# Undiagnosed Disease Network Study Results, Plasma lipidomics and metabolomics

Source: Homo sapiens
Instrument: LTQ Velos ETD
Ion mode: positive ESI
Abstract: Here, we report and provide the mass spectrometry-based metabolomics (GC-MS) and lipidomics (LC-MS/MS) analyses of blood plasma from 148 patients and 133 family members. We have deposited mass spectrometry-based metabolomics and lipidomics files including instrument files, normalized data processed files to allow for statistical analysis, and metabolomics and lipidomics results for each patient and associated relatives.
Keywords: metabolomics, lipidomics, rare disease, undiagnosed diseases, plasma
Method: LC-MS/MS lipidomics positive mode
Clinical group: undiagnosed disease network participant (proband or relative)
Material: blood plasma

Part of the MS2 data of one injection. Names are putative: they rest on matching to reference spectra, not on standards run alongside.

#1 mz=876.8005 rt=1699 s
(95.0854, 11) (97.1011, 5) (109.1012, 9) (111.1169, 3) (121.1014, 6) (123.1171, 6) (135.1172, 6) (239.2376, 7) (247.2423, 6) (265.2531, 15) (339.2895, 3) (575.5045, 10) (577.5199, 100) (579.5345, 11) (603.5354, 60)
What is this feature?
triacylglycerol; TG 52:2; C55H102O6; [M+NH4]+. Sum composition; the individual chains are not resolved.
Peaks:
- 95.0854 = C7H11+
- 97.1011 = C7H13+
- 109.1012 = C8H13+
- 121.1014 = C9H13+
- 123.1171 = C9H15+
- 135.1172 = C10H15+
- 239.2376 = C16H31O+
- 247.2423 = C18H31+
- 265.2531 = C18H33O+
- 575.5045 = C37H67O4+
- 577.5199 = C37H69O4+
- 579.5345 = C37H71O4+
- 603.5354 = C39H71O4+

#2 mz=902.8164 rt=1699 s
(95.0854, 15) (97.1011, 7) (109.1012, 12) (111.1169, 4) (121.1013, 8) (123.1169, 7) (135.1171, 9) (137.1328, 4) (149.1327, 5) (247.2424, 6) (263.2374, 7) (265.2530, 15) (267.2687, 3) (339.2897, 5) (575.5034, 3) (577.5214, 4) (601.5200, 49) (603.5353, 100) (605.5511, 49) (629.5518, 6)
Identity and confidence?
triacylglycerol; TG 54:3; C57H104O6; [M+NH4]+. Only the total of carbons and double bonds is known.
Peaks:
- 95.0854 = C7H11+
- 97.1011 = C7H13+
- 109.1012 = C8H13+
- 121.1013 = C9H13+
- 123.1169 = C9H15+
- 135.1171 = C10H15+
- 149.1327 = C11H17+
- 247.2424 = C18H31+
- 263.2374 = C18H31O+
- 265.2530 = C18H33O+
- 339.2897 = C21H39O3+
- 601.5200 = C39H69O4+
- 603.5353 = C39H71O4+
- 605.5511 = C39H73O4+
- 629.5518 = C41H73O4+

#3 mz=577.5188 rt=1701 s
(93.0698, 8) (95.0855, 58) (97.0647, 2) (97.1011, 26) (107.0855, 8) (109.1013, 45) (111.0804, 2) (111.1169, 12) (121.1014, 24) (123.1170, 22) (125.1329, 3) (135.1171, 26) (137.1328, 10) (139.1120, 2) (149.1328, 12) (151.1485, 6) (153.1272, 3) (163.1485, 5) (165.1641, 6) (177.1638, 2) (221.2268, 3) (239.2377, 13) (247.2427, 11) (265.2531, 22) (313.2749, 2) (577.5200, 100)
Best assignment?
Ion formula C37H69O4+; adduct and structure open. Likely class: Glycerolipids. Confidence 1.00.
Peaks:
- 93.0698 = C7H9+
- 95.0855 = C7H11+
- 97.1011 = C7H13+
- 107.0855 = C8H11+
- 109.1013 = C8H13+
- 111.1169 = C8H15+
- 121.1014 = C9H13+
- 123.1170 = C9H15+
- 125.1329 = C9H17+
- 135.1171 = C10H15+
- 137.1328 = C10H17+
- 139.1120 = C9H15O+
- 149.1328 = C11H17+
- 151.1485 = C11H19+
- 153.1272 = C10H17O+
- 163.1485 = C12H19+
- 165.1641 = C12H21+
- 221.2268 = C16H29+
- 239.2377 = C16H31O+
- 247.2427 = C18H31+
- 265.2531 = C18H33O+
- 577.5200 = C37H69O4+ precursor

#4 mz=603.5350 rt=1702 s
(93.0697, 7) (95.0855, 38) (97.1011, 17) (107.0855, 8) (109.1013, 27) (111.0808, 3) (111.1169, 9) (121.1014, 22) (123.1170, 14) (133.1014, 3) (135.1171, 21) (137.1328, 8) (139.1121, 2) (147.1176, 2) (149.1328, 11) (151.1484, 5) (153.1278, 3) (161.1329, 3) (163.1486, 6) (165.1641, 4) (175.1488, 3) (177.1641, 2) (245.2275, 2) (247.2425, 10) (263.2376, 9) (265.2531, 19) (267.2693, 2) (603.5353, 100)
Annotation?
Ion formula C39H71O4+; adduct and structure open. Likely class: Glycerolipids. Confidence 1.00.
Peaks:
- 93.0697 = C7H9+
- 95.0855 = C7H11+
- 97.1011 = C7H13+
- 107.0855 = C8H11+
- 109.1013 = C8H13+
- 111.0808 = C7H11O+
- 111.1169 = C8H15+
- 121.1014 = C9H13+
- 123.1170 = C9H15+
- 133.1014 = C10H13+
- 135.1171 = C10H15+
- 137.1328 = C10H17+
- 139.1121 = C9H15O+
- 147.1176 = C11H15+
- 149.1328 = C11H17+
- 151.1484 = C11H19+
- 153.1278 = C10H17O+
- 161.1329 = C12H17+
- 163.1486 = C12H19+
- 165.1641 = C12H21+
- 175.1488 = C13H19+
- 177.1641 = C13H21+
- 245.2275 = C18H29+
- 247.2425 = C18H31+
- 263.2376 = C18H31O+
- 265.2531 = C18H33O+
- 267.2693 = C18H35O+
- 603.5353 = C39H71O4+ precursor

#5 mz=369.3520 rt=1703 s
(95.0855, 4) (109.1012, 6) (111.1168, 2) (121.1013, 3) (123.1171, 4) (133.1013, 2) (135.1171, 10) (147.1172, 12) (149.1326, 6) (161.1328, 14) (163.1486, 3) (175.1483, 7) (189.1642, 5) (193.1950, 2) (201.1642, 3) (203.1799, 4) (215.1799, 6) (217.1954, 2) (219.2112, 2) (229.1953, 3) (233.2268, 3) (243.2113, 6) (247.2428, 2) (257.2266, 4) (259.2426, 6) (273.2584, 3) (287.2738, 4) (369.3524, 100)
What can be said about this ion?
Ion formula C27H45+; adduct and structure open. Likely class: Steroids and steroid derivatives. Confidence 1.00.
Peaks:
- 95.0855 = C7H11+
- 109.1012 = C8H13+
- 111.1168 = C8H15+
- 121.1013 = C9H13+
- 123.1171 = C9H15+
- 133.1013 = C10H13+
- 135.1171 = C10H15+
- 147.1172 = C11H15+
- 149.1326 = C11H17+
- 161.1328 = C12H17+
- 163.1486 = C12H19+
- 175.1483 = C13H19+ (C14H26 lost)
- 189.1642 = C14H21+ (C13H24 lost)
- 193.1950 = C14H25+ (C13H20 lost)
- 201.1642 = C15H21+ (C12H24 lost)
- 203.1799 = C15H23+ (C12H22 lost)
- 215.1799 = C16H23+ (C11H22 lost)
- 217.1954 = C16H25+ (C11H20 lost)
- 219.2112 = C16H27+ (C11H18 lost)
- 229.1953 = C17H25+ (C10H20 lost)
- 233.2268 = C17H29+ (C10H16 lost)
- 243.2113 = C18H27+ (C9H18 lost)
- 247.2428 = C18H31+ (C9H14 lost)
- 257.2266 = C19H29+ (C8H16 lost)
- 259.2426 = C19H31+ (C8H14 lost)
- 273.2584 = C20H33+ (C7H12 lost)
- 287.2738 = C21H35+ (C6H10 lost)
- 369.3524 = C27H45+ precursor

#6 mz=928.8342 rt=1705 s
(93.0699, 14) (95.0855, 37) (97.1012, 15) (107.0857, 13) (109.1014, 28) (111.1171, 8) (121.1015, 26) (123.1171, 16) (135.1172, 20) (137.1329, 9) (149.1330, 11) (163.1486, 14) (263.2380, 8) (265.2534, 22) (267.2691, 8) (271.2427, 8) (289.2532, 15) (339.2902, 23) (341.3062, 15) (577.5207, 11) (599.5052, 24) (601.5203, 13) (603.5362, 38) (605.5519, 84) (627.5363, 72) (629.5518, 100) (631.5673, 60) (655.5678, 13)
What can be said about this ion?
Level 3: TG 56:4 | C59H106O6 | [M+NH4]+. Sum composition; the individual chains are not resolved.
Peaks:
- 93.0699 = C7H9+
- 95.0855 = C7H11+
- 97.1012 = C7H13+
- 107.0857 = C8H11+
- 109.1014 = C8H13+
- 111.1171 = C8H15+
- 121.1015 = C9H13+
- 123.1171 = C9H15+
- 135.1172 = C10H15+
- 137.1329 = C10H17+
- 149.1330 = C11H17+
- 163.1486 = C12H19+
- 263.2380 = C18H31O+
- 265.2534 = C18H33O+
- 267.2691 = C18H35O+
- 271.2427 = C20H31+
- 289.2532 = C20H33O+
- 339.2902 = C21H39O3+
- 341.3062 = C21H41O3+
- 577.5207 = C37H69O4+
- 599.5052 = C39H67O4+
- 601.5203 = C39H69O4+
- 603.5362 = C39H71O4+
- 605.5519 = C39H73O4+
- 627.5363 = C41H71O4+
- 629.5518 = C41H73O4+
- 631.5673 = C41H75O4+
- 655.5678 = C43H75O4+

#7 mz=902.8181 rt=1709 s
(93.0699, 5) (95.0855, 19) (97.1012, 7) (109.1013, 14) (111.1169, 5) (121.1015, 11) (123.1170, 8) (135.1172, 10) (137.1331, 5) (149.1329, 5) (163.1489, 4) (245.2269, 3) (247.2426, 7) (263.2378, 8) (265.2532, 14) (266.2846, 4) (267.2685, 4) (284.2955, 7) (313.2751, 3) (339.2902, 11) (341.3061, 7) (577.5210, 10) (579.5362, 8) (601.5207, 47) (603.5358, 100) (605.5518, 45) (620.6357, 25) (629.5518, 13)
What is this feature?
Ion formula C57H108NO6+; adduct and structure open. Likely class: Glycerolipids. Confidence 1.00.
Peaks:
- 93.0699 = C7H9+
- 95.0855 = C7H11+
- 97.1012 = C7H13+
- 109.1013 = C8H13+
- 111.1169 = C8H15+
- 121.1015 = C9H13+
- 123.1170 = C9H15+
- 135.1172 = C10H15+
- 137.1331 = C10H17+
- 149.1329 = C11H17+
- 247.2426 = C18H31+
- 263.2378 = C18H31O+
- 265.2532 = C18H33O+
- 267.2685 = C18H35O+
- 284.2955 = C18H38NO+
- 339.2902 = C21H39O3+
- 341.3061 = C21H41O3+
- 577.5210 = C37H69O4+
- 579.5362 = C37H71O4+
- 601.5207 = C39H69O4+
- 603.5358 = C39H71O4+
- 605.5518 = C39H73O4+
- 620.6357 = C41H82NO2+
- 629.5518 = C41H73O4+

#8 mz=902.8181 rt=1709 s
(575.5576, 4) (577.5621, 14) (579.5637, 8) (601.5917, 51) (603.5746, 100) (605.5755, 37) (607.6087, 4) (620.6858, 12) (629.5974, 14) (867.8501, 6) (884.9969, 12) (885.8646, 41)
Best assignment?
Ion formula C57H108NO6+; adduct and structure open. Likely class: Glycerolipids. Confidence 0.94.
Peaks:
- 601.5917 = C41H77O2+
- 603.5746 = C40H75O3+

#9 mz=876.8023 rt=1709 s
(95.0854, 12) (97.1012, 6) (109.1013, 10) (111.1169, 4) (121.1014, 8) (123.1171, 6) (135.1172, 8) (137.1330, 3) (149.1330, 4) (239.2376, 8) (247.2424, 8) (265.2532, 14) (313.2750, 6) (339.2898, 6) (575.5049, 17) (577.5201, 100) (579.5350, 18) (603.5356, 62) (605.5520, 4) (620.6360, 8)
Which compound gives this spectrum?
Level 3: TG 52:2 | C55H102O6 | [M+NH4]+. Only the total of carbons and double bonds is known.
Peaks:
- 95.0854 = C7H11+
- 97.1012 = C7H13+
- 109.1013 = C8H13+
- 121.1014 = C9H13+
- 123.1171 = C9H15+
- 135.1172 = C10H15+
- 149.1330 = C11H17+
- 239.2376 = C16H31O+
- 247.2424 = C18H31+
- 265.2532 = C18H33O+
- 313.2750 = C19H37O3+
- 339.2898 = C21H39O3+
- 575.5049 = C37H67O4+
- 577.5201 = C37H69O4+
- 579.5350 = C37H71O4+
- 603.5356 = C39H71O4+
- 620.6360 = C41H82NO2+

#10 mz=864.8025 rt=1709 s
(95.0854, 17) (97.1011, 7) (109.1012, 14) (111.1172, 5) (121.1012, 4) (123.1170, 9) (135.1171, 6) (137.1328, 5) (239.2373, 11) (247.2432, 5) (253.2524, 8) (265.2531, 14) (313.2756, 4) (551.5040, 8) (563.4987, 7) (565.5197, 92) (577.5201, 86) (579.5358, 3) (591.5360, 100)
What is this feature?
[M+NH4]+ of TG 51:1, C54H102O6 (rule-based lipid annotation). Only the total of carbons and double bonds is known.
Peaks:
- 95.0854 = C7H11+
- 97.1011 = C7H13+
- 109.1012 = C8H13+
- 111.1172 = C8H15+
- 123.1170 = C9H15+
- 135.1171 = C10H15+
- 137.1328 = C10H17+
- 239.2373 = C16H31O+
- 247.2432 = C18H31+
- 253.2524 = C17H33O+
- 265.2531 = C18H33O+
- 551.5040 = C35H67O4+
- 565.5197 = C36H69O4+
- 577.5201 = C37H69O4+
- 591.5360 = C38H71O4+

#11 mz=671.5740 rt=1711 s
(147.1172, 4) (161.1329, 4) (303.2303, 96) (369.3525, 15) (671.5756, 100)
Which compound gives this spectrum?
[M+Na]+ of C45H76O2. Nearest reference: CE 18:2; the fit is partial. Belongs to cholesteryl ester.
Peaks:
- 161.1329 = C12H17+
- 303.2303 = C18H32NaO2+
- 369.3525 = C27H45+
- 671.5756 = C45H76NaO2+ precursor

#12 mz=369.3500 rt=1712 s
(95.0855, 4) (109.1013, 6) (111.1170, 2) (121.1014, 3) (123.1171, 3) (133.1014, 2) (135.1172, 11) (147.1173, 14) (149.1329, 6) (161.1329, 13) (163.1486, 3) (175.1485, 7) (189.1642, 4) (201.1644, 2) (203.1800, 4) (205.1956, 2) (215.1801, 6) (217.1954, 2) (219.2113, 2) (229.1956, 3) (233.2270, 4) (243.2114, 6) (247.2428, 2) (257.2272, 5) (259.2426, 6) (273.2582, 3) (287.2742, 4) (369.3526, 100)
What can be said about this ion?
Ion formula C27H45+; adduct and structure open. Likely class: Steroids and steroid derivatives. Confidence 1.00.
Peaks:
- 95.0855 = C7H11+
- 109.1013 = C8H13+
- 111.1170 = C8H15+
- 121.1014 = C9H13+
- 123.1171 = C9H15+
- 133.1014 = C10H13+
- 135.1172 = C10H15+
- 147.1173 = C11H15+
- 149.1329 = C11H17+
- 161.1329 = C12H17+
- 163.1486 = C12H19+
- 175.1485 = C13H19+ (C14H26 lost)
- 189.1642 = C14H21+ (C13H24 lost)
- 201.1644 = C15H21+ (C12H24 lost)
- 203.1800 = C15H23+ (C12H22 lost)
- 205.1956 = C15H25+ (C12H20 lost)
- 215.1801 = C16H23+ (C11H22 lost)
- 217.1954 = C16H25+ (C11H20 lost)
- 219.2113 = C16H27+ (C11H18 lost)
- 229.1956 = C17H25+ (C10H20 lost)
- 233.2270 = C17H29+ (C10H16 lost)
- 243.2114 = C18H27+ (C9H18 lost)
- 247.2428 = C18H31+ (C9H14 lost)
- 257.2272 = C19H29+ (C8H16 lost)
- 259.2426 = C19H31+ (C8H14 lost)
- 273.2582 = C20H33+ (C7H12 lost)
- 287.2742 = C21H35+ (C6H10 lost)
- 369.3526 = C27H45+ precursor

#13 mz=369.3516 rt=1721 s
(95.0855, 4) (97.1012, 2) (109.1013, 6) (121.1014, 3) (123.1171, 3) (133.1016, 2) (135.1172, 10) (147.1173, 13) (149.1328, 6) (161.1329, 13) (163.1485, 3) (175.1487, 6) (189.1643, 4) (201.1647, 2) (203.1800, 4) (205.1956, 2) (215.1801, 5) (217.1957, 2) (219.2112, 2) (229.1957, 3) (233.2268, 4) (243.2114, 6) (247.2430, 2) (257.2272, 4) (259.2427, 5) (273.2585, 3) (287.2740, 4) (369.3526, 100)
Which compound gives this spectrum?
Ion formula C27H45+; adduct and structure open. Likely class: Steroids and steroid derivatives. Confidence 1.00.
Peaks:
- 95.0855 = C7H11+
- 97.1012 = C7H13+
- 109.1013 = C8H13+
- 121.1014 = C9H13+
- 123.1171 = C9H15+
- 133.1016 = C10H13+
- 135.1172 = C10H15+
- 147.1173 = C11H15+
- 149.1328 = C11H17+
- 161.1329 = C12H17+
- 163.1485 = C12H19+
- 175.1487 = C13H19+ (C14H26 lost)
- 189.1643 = C14H21+ (C13H24 lost)
- 201.1647 = C15H21+ (C12H24 lost)
- 203.1800 = C15H23+ (C12H22 lost)
- 205.1956 = C15H25+ (C12H20 lost)
- 215.1801 = C16H23+ (C11H22 lost)
- 217.1957 = C16H25+ (C11H20 lost)
- 219.2112 = C16H27+ (C11H18 lost)
- 229.1957 = C17H25+ (C10H20 lost)
- 233.2268 = C17H29+ (C10H16 lost)
- 243.2114 = C18H27+ (C9H18 lost)
- 247.2430 = C18H31+ (C9H14 lost)
- 257.2272 = C19H29+ (C8H16 lost)
- 259.2427 = C19H31+ (C8H14 lost)
- 273.2585 = C20H33+ (C7H12 lost)
- 287.2740 = C21H35+ (C6H10 lost)
- 369.3526 = C27H45+ precursor

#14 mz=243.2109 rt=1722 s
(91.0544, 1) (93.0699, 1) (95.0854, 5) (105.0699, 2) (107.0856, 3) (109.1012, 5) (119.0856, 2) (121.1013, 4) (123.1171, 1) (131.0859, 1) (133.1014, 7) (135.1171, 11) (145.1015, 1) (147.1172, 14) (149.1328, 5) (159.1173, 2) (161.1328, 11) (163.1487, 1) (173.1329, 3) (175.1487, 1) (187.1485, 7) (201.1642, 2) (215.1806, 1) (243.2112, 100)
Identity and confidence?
Ion formula C18H27+; adduct and structure open. Confidence 1.00.
Peaks:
- 91.0544 = C7H7+ (C11H20 lost)
- 93.0699 = C7H9+ (C11H18 lost)
- 95.0854 = C7H11+ (C11H16 lost)
- 105.0699 = C8H9+ (C10H18 lost)
- 107.0856 = C8H11+ (C10H16 lost)
- 109.1012 = C8H13+ (C10H14 lost)
- 119.0856 = C9H11+ (C9H16 lost)
- 121.1013 = C9H13+ (C9H14 lost)
- 123.1171 = C9H15+ (C9H12 lost)
- 131.0859 = C10H11+ (C8H16 lost)
- 133.1014 = C10H13+ (C8H14 lost)
- 135.1171 = C10H15+ (C8H12 lost)
- 145.1015 = C11H13+ (C7H14 lost)
- 147.1172 = C11H15+ (C7H12 lost)
- 149.1328 = C11H17+ (C7H10 lost)
- 159.1173 = C12H15+ (C6H12 lost)
- 161.1328 = C12H17+ (C6H10 lost)
- 163.1487 = C12H19+ (C6H8 lost)
- 173.1329 = C13H17+ (C5H10 lost)
- 175.1487 = C13H19+ (C5H8 lost)
- 187.1485 = C14H19+ (C4H8 lost)
- 201.1642 = C15H21+ (C3H6 lost)
- 215.1806 = C16H23+ (C2H4 lost)
- 243.2112 = C18H27+ precursor

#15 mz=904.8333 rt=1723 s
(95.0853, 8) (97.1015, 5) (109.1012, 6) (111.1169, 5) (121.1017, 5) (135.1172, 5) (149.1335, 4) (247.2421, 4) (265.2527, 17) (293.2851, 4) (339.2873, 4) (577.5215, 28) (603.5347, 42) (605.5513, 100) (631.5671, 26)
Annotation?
[M+NH4]+ of TG 54:2, C57H106O6 (rule-based lipid annotation).
Peaks:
- 95.0853 = C7H11+
- 97.1015 = C7H13+
- 109.1012 = C8H13+
- 111.1169 = C8H15+
- 121.1017 = C9H13+
- 135.1172 = C10H15+
- 149.1335 = C11H17+
- 247.2421 = C18H31+
- 265.2527 = C18H33O+
- 577.5215 = C37H69O4+
- 603.5347 = C39H71O4+
- 605.5513 = C39H73O4+
- 631.5671 = C41H75O4+

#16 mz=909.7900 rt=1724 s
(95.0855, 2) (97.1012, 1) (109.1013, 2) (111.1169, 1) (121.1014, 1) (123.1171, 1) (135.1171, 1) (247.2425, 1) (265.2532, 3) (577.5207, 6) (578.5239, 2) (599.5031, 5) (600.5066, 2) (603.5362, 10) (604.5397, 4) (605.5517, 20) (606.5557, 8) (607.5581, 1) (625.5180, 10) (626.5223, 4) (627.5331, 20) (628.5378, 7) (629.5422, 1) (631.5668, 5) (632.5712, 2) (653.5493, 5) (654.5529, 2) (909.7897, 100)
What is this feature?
Ion C57H106NaO6+, likely [M+Na]+ of C57H106O6; structure open. Likely class: Glycerolipids. Confidence 0.96.
Peaks:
- 95.0855 = C7H11+
- 97.1012 = C7H13+
- 109.1013 = C8H13+
- 111.1169 = C8H15+
- 121.1014 = C9H13+
- 123.1171 = C9H15+
- 135.1171 = C10H15+
- 247.2425 = C18H31+
- 265.2532 = C18H33O+
- 625.5180 = C39H70NaO4+
- 653.5493 = C41H74NaO4+
- 909.7897 = C57H106NaO6+ precursor

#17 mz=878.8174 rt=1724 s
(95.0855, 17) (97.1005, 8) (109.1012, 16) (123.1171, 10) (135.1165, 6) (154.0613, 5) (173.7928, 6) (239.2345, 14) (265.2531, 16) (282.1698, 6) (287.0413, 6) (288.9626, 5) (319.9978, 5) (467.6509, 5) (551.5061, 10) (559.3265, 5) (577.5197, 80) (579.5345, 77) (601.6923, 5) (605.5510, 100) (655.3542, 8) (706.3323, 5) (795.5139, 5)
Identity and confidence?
Level 3: TG 52:1 | C55H104O6 | [M+NH4]+.
Peaks:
- 95.0855 = C7H11+
- 97.1005 = C7H13+
- 109.1012 = C8H13+
- 123.1171 = C9H15+
- 135.1165 = C10H15+
- 265.2531 = C18H33O+
- 282.1698 = C15H24NO4+
- 551.5061 = C35H67O4+
- 577.5197 = C37H69O4+
- 579.5345 = C37H71O4+
- 605.5510 = C39H73O4+

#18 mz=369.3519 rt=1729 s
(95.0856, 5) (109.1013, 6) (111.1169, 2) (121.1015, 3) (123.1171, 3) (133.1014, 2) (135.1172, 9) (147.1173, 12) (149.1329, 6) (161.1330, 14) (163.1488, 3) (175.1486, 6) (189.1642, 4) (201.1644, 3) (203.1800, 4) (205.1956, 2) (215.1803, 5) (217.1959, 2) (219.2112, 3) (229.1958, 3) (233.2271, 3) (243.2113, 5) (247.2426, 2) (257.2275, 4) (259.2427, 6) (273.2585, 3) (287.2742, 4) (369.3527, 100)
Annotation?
Ion formula C27H45+; adduct and structure open. Likely class: Steroids and steroid derivatives. Confidence 1.00.
Peaks:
- 95.0856 = C7H11+
- 109.1013 = C8H13+
- 111.1169 = C8H15+
- 121.1015 = C9H13+
- 123.1171 = C9H15+
- 133.1014 = C10H13+
- 135.1172 = C10H15+
- 147.1173 = C11H15+
- 149.1329 = C11H17+
- 161.1330 = C12H17+
- 163.1488 = C12H19+
- 175.1486 = C13H19+ (C14H26 lost)
- 189.1642 = C14H21+ (C13H24 lost)
- 201.1644 = C15H21+ (C12H24 lost)
- 203.1800 = C15H23+ (C12H22 lost)
- 205.1956 = C15H25+ (C12H20 lost)
- 215.1803 = C16H23+ (C11H22 lost)
- 217.1959 = C16H25+ (C11H20 lost)
- 219.2112 = C16H27+ (C11H18 lost)
- 229.1958 = C17H25+ (C10H20 lost)
- 233.2271 = C17H29+ (C10H16 lost)
- 243.2113 = C18H27+ (C9H18 lost)
- 247.2426 = C18H31+ (C9H14 lost)
- 257.2275 = C19H29+ (C8H16 lost)
- 259.2427 = C19H31+ (C8H14 lost)
- 273.2585 = C20H33+ (C7H12 lost)
- 287.2742 = C21H35+ (C6H10 lost)
- 369.3527 = C27H45+ precursor

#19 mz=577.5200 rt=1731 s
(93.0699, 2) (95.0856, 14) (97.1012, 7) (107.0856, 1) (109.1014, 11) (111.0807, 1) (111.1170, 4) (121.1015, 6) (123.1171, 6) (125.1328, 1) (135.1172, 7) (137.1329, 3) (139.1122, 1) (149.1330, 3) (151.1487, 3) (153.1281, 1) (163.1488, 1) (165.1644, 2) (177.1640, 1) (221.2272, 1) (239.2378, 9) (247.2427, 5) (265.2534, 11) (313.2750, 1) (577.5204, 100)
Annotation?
Ion formula C37H69O4+; adduct and structure open. Likely class: Glycerolipids. Confidence 1.00.
Peaks:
- 93.0699 = C7H9+
- 95.0856 = C7H11+
- 97.1012 = C7H13+
- 107.0856 = C8H11+
- 109.1014 = C8H13+
- 111.0807 = C7H11O+
- 111.1170 = C8H15+
- 121.1015 = C9H13+
- 123.1171 = C9H15+
- 125.1328 = C9H17+
- 135.1172 = C10H15+
- 137.1329 = C10H17+
- 139.1122 = C9H15O+
- 149.1330 = C11H17+
- 151.1487 = C11H19+
- 153.1281 = C10H17O+
- 163.1488 = C12H19+
- 165.1644 = C12H21+
- 221.2272 = C16H29+
- 239.2378 = C16H31O+
- 247.2427 = C18H31+
- 265.2534 = C18H33O+
- 313.2750 = C19H37O3+
- 577.5204 = C37H69O4+ precursor

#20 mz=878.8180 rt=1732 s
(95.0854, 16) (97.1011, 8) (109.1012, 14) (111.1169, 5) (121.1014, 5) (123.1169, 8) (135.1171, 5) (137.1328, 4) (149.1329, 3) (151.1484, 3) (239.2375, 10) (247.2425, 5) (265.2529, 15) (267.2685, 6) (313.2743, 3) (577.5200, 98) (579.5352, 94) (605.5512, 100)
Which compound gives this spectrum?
[M+NH4]+ of TG 52:1, C55H104O6 (rule-based lipid annotation). Sum composition; the individual chains are not resolved.
Peaks:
- 95.0854 = C7H11+
- 97.1011 = C7H13+
- 109.1012 = C8H13+
- 111.1169 = C8H15+
- 121.1014 = C9H13+
- 123.1169 = C9H15+
- 135.1171 = C10H15+
- 137.1328 = C10H17+
- 239.2375 = C16H31O+
- 247.2425 = C18H31+
- 265.2529 = C18H33O+
- 267.2685 = C18H35O+
- 577.5200 = C37H69O4+
- 579.5352 = C37H71O4+
- 605.5512 = C39H73O4+

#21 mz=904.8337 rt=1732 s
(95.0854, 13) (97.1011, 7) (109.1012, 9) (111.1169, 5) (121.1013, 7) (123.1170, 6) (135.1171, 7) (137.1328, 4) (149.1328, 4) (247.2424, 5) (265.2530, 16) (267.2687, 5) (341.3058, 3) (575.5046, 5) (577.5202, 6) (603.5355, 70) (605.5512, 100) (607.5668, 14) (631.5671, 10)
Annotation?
Lipid: TG 54:2 (C57H106O6, [M+NH4]+). Only the total of carbons and double bonds is known.
Peaks:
- 95.0854 = C7H11+
- 97.1011 = C7H13+
- 109.1012 = C8H13+
- 111.1169 = C8H15+
- 121.1013 = C9H13+
- 123.1170 = C9H15+
- 135.1171 = C10H15+
- 247.2424 = C18H31+
- 265.2530 = C18H33O+
- 267.2687 = C18H35O+
- 575.5046 = C37H67O4+
- 577.5202 = C37H69O4+
- 603.5355 = C39H71O4+
- 605.5512 = C39H73O4+
- 607.5668 = C39H75O4+
- 631.5671 = C41H75O4+

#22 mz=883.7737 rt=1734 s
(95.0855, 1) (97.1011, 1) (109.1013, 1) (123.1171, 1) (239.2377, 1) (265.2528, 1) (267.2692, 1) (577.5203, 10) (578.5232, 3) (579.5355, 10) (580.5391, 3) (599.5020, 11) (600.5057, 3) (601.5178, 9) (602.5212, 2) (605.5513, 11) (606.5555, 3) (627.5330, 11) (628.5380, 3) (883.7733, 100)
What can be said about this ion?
Ion C55H104NaO6+, likely [M+Na]+ of C55H104O6; structure open. Likely class: Glycerolipids. Confidence 0.99.
Peaks:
- 95.0855 = C7H11+
- 97.1011 = C7H13+
- 109.1013 = C8H13+
- 123.1171 = C9H15+
- 239.2377 = C16H31O+
- 265.2528 = C18H33O+
- 267.2692 = C18H35O+
- 599.5020 = C37H68NaO4+
- 627.5330 = C39H72NaO4+
- 883.7733 = C55H104NaO6+ precursor
